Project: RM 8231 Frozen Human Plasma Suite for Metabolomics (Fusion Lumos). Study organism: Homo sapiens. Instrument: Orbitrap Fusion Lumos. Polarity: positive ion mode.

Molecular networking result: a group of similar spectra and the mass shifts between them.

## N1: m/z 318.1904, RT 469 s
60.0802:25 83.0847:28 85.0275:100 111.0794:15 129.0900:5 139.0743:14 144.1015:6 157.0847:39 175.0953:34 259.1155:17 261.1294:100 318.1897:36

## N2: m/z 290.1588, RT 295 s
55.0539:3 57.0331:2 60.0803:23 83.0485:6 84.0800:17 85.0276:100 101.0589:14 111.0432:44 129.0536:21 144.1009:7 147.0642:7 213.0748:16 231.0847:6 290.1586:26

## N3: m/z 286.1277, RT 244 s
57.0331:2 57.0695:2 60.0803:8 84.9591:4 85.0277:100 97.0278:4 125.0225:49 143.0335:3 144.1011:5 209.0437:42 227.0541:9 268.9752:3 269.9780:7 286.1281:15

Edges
N3 to N2: +4.0311, +H4
N2 to N1: +28.0317, +C2H4

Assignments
N2: Fragments: 129.0536 C6H9O3+, 111.0432 C6H7O2+, 85.0276 C4H5O2+, 60.0803 C3H10N+. Lipid CAR 6:1;O2 (C13H23NO6, [M+H]+), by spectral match. (acylcarnitine)
N3: Ion formula C13H20NO6+; adduct and structure open.
N1: Fragments are those of a acylcarnitine. Mass fits CAR 8:1;O2, C15H27NO6, as [M+H]+. Only the carbons, unsaturation and extra oxygens of the chain are known.
